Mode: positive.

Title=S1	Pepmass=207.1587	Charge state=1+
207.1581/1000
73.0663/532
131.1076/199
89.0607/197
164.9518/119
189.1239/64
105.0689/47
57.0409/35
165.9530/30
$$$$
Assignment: Likely formula C10H22O4 ([M+H]+, ion C10H23O4+). Class: Organooxygen compounds. Retention 30 s.
Annotated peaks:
- 73.0663: C4H9O+ (C6H14O3 lost)
- 89.0607: C4H9O2+ (C6H14O2 lost)
- 105.0689: C8H9+ (C2H14O4 lost)
- 131.1076: C7H15O2+ (C3H8O2 lost)
- 207.1581: C10H23O4+ (precursor)
Structure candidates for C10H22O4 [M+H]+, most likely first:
- 0.08 COCC(C)OCC(C)OCC(C)O
- 0.06 3-[3-(3-methoxypropoxy)propoxy]propan-1-ol, COCCCOCCCOCCCO
- 0.86 other

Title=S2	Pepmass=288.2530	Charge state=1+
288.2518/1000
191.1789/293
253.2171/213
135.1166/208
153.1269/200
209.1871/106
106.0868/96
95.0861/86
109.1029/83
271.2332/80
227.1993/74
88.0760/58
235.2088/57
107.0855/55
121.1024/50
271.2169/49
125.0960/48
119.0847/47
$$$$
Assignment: Composition C16H34NO3+; not identified further. Retention 54 s.
Annotated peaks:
- 95.0861: C7H11+ (C9H23NO3 lost)
- 107.0855: C8H11+ (C8H23NO3 lost)
- 109.1029: C8H13+ (C8H21NO3 lost)
- 119.0847: C9H11+ (C7H23NO3 lost)
- 121.1024: C9H13+ (C7H21NO3 lost)
- 125.0960: C8H13O+ (C8H21NO2 lost)
- 135.1166: C10H15+ (C6H19NO3 lost)
- 153.1269: C10H17O+ (C6H17NO2 lost)
- 191.1789: C14H23+ (C2H11NO3 lost)
- 227.1993: C14H27O2+ (C2H7NO lost)
- 253.2171: C16H29O2+ (H2O + NH3 lost)
- 288.2518: C16H34NO3+ (precursor)

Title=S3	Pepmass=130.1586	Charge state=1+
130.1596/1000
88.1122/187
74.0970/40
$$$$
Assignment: Composition C8H20N+; not identified further. Retention 76 s.
Annotated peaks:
- 74.0970: C4H12N+ (C4H8 lost)
- 88.1122: C5H14N+ (C3H6 lost)
- 130.1596: C8H20N+ (precursor)

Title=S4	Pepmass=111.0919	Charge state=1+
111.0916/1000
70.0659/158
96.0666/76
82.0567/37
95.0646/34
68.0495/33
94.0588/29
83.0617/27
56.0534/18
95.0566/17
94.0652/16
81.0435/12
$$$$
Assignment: Composition C6H11N2+; not identified further. Retention 91 s.
Annotated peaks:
- 68.0495: C4H6N+ (C2H5N lost)
- 70.0659: C4H8N+ (C2H3N lost)
- 81.0435: C4H5N2+ (C2H6 lost)
- 83.0617: C4H7N2+ (C2H4 lost)
- 94.0652: C6H8N+ (NH3 lost)
- 111.0916: C6H11N2+ (precursor)

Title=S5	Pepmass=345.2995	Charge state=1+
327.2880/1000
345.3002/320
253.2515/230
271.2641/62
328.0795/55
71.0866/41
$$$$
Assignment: Composition C20H41O4+; not identified further. Class: Glycerolipids. Retention 189 s.
Annotated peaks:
- 71.0866: C5H11+
- 253.2515: C17H33O+ (C3H8O3 lost)
- 271.2641: C17H35O2+ (C3H6O2 lost)
- 327.2880: C20H39O3+ (H2O lost)
- 345.3002: C20H41O4+ (precursor)

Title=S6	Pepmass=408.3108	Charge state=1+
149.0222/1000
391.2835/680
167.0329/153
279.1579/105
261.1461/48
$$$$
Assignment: Likely formula C24H38O4 ([M+NH4]+, ion C24H42NO4+). Retention 315 s.
Annotated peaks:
- 149.0222: C8H5O3+
- 167.0329: C8H7O4+
- 279.1579: C16H23O4+ (C8H19N lost)
- 391.2835: C24H39O4+ (NH3 lost)
Structure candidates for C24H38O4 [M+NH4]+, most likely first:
- 0.30 Bis(2-ethylhexyl) terephthalate, CCCCC(CC)COC(=O)c1ccc(C(=O)OCC(CC)CCCC)cc1
- 0.05 bis(2-ethylhexyl) benzene-1,3-dicarboxylate, CCCCC(CC)COC(=O)c1cccc(C(=O)OCC(CC)CCCC)c1
- 0.65 other

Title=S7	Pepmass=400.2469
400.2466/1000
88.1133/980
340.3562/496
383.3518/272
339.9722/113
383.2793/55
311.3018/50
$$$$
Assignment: Not annotated. Retention 319 s.

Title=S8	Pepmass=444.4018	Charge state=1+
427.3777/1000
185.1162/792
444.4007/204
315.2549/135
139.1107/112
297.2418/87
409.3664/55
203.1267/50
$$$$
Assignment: Likely formula C26H50O4 ([M+NH4]+, ion C26H54NO4+). Class: Fatty Acyls. Retention 330 s.
Annotated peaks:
- 139.1107: C9H15O+
- 185.1162: C10H17O3+
- 203.1267: C10H19O4+
- 315.2549: C18H35O4+ (C8H19N lost)
- 409.3664: C26H49O3+ (H2O + NH3 lost)
- 427.3777: C26H51O4+ (NH3 lost)
- 444.4007: C26H54NO4+ (precursor)
Structure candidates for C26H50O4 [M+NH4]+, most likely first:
- 0.30 Dioctyl sebacate, CCCCCCCCOC(=O)CCCCCCCCC(=O)OCCCCCCCC
- 0.09 bis (2ethylhexyl) sebacate, CCCCC(CC)COC(=O)CCCCCCCCC(=O)OCC(CC)CCCC
- 0.07 bis(6-methylheptyl) decanedioate, CC(C)CCCCCOC(=O)CCCCCCCCC(=O)OCCCCCC(C)C
- 0.54 other

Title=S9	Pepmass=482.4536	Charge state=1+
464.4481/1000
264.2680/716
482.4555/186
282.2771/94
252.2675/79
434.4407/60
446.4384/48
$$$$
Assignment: Head-group and chain ions give ceramide: Cer 18:1;O2/12:0, C30H59NO3, [M+H]+. Retention 330 s.
Annotated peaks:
- 252.2675: C17H34N+
- 264.2680: C18H34N+
- 282.2771: C18H36NO+
- 446.4384: C30H56NO+ (2 H2O lost)
- 464.4481: C30H58NO2+ (H2O lost)
- 482.4555: C30H60NO3+ (precursor)

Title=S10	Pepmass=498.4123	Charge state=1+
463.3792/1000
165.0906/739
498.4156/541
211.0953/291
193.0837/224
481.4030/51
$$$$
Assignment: Likely formula C29H52O5 ([M+NH4]+, ion C29H56NO5+). Retention 331 s.
Annotated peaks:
- 165.0906: C10H13O2+
- 193.0837: C11H13O3+
- 211.0953: C11H15O4+
- 463.3792: C29H51O4+ (H2O + NH3 lost)
- 498.4156: C29H56NO5+ (precursor)

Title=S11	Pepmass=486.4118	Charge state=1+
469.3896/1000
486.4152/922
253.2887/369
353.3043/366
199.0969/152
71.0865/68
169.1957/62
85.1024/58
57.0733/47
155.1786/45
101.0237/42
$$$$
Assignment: Likely formula C28H52O5 ([M+NH4]+, ion C28H56NO5+). Retention 356 s.
Annotated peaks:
- 71.0865: C5H11+
- 85.1024: C6H13+
- 101.0237: C4H5O3+
- 155.1786: C11H23+
- 169.1957: C12H25+
- 199.0969: C10H15O4+
- 253.2887: C18H37+
- 353.3043: C22H41O3+ (C6H15NO2 lost)
- 469.3896: C28H53O5+ (NH3 lost)
- 486.4152: C28H56NO5+ (precursor)

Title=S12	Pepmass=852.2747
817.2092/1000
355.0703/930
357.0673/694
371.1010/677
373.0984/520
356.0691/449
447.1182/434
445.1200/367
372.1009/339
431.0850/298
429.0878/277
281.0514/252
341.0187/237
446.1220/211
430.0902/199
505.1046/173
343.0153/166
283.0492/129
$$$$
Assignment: No annotation. Retention 374 s.

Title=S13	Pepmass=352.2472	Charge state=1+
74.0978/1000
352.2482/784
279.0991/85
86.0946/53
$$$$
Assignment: Composition C20H34NO4+; not identified further. Retention 400 s.
Annotated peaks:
- 74.0978: C4H12N+
- 86.0946: C5H12N+
- 352.2482: C20H34NO4+ (precursor)

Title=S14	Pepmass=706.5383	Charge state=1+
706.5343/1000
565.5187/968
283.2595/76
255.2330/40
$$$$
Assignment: phosphatidylethanolamine; PE 33:0; C38H76NO8P; [M+H]+. Retention 422 s.
Annotated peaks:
- 255.2330: C16H31O2+
- 565.5187: C36H69O4+ (C2H8NO4P lost)
- 706.5343: C38H77NO8P+ (precursor)

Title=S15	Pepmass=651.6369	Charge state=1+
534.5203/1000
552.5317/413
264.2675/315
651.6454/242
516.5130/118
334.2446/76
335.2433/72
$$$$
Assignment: Lipid Cer 41:2;O2 (C41H79NO3, [M+NH4]+); chains and positions are not fixed. Retention 430 s.
Annotated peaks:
- 264.2675: C18H34N+
- 534.5203: C35H68NO2+ (C6H15NO lost)
- 552.5317: C35H70NO3+ (C6H13N lost)
- 651.6454: C41H83N2O3+ (precursor)

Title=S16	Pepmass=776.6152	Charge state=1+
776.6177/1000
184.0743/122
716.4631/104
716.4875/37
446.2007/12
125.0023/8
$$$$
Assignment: Lipid: PC 35:0 (C43H86NO8P, [M+H]+). Retention 444 s.

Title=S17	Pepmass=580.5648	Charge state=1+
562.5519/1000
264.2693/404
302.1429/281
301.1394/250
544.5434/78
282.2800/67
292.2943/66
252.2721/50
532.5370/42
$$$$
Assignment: Head-group and chain ions give ceramide: Cer 18:1;O2/19:0, C37H73NO3, [M+H]+. Retention 463 s.
Annotated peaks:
- 264.2693: C18H34N+
- 282.2800: C18H36NO+
- 544.5434: C37H70NO+ (2 H2O lost)
- 562.5519: C37H72NO2+ (H2O lost)

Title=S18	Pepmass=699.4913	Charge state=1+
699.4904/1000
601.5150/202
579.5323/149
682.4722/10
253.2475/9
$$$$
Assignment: Likely formula C37H73O8P ([M+Na]+, ion C37H73NaO8P+). Class: Glycerophospholipids. Retention 482 s.
Annotated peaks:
- 579.5323: C35H72NaO4+ (C2HO4P lost)
- 601.5150: C37H70NaO4+ (H3PO4 lost)
- 699.4904: C37H73NaO8P+ (precursor)

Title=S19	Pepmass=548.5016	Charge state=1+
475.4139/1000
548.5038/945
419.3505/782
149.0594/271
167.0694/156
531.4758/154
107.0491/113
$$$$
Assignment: Composition C35H66NO3+; not identified further. Class: Fatty Acyls. Retention 493 s.
Annotated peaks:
- 107.0491: C7H7O+
- 149.0594: C9H9O2+
- 167.0694: C9H11O3+
- 419.3505: C27H47O3+ (C8H19N lost)
- 475.4139: C31H55O3+ (C4H11N lost)
- 531.4758: C35H63O3+ (NH3 lost)
- 548.5038: C35H66NO3+ (precursor)

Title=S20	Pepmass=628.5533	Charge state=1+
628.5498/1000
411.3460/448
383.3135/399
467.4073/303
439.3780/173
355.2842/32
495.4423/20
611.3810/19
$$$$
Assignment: Tentative composition C37H74NO6+. Retention 496 s.
Annotated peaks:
- 355.2842: C21H39O4+
- 383.3135: C23H43O4+
- 411.3460: C25H47O4+
- 439.3780: C27H51O4+ (C10H23NO2 lost)
- 467.4073: C29H55O4+ (C8H19NO2 lost)
- 495.4423: C31H59O4+ (C6H15NO2 lost)
- 628.5498: C37H74NO6+ (precursor)

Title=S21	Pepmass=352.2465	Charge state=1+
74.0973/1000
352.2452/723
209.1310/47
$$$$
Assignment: Composition C20H34NO4+; not identified further. Retention 502 s.
Annotated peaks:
- 74.0973: C4H12N+
- 352.2452: C20H34NO4+ (precursor)

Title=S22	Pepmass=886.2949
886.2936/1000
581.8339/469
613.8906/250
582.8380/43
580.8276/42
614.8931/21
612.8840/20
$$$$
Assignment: No annotation. Retention 613 s.

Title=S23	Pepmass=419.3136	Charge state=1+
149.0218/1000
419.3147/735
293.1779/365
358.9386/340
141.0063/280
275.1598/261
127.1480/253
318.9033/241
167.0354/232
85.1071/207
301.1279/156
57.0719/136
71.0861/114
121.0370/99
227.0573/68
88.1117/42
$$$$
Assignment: Composition C26H43O4+; not identified further. Class: Benzene and substituted derivatives. Retention 641 s.
Annotated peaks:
- 71.0861: C5H11+
- 127.1480: C9H19+
- 149.0218: C8H5O3+
- 167.0354: C8H7O4+
- 293.1779: C17H25O4+ (C9H18 lost)
- 419.3147: C26H43O4+ (precursor)

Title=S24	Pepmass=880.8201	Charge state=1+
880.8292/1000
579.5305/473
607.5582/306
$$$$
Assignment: Composition C55H110NO6+; not identified further. Class: Glycerolipids. Retention 654 s.
Annotated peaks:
- 579.5305: C37H71O4+
- 880.8292: C55H110NO6+ (precursor)

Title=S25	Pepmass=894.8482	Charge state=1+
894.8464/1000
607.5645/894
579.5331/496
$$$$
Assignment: Likely formula C56H108O6 ([M+NH4]+, ion C56H112NO6+). Class: Glycerolipids. Retention 668 s.
Annotated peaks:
- 579.5331: C37H71O4+
- 607.5645: C39H75O4+
- 894.8464: C56H112NO6+ (precursor)

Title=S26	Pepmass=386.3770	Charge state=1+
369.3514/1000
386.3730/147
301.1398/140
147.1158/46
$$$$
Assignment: Composition C27H48N+; not identified further. Class: Steroids and steroid derivatives. Retention 675 s.
Annotated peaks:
- 147.1158: C11H15+
- 369.3514: C27H45+ (NH3 lost)

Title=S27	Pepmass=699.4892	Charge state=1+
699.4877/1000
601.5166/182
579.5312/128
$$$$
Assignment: Likely formula C37H73O8P ([M+Na]+, ion C37H73NaO8P+). Class: Glycerophospholipids. Retention 749 s.
Annotated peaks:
- 579.5312: C35H72NaO4+ (C2HO4P lost)
- 601.5166: C37H70NaO4+ (H3PO4 lost)
- 699.4877: C37H73NaO8P+ (precursor)

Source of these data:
Material: lipid standard mixture
Run type: standard
Method: positive mode QTOF lipidomics
Data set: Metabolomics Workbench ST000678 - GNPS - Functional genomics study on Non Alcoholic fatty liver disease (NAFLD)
Keywords: Metabolomics Workbench, ST000678, MS analysis
Accession: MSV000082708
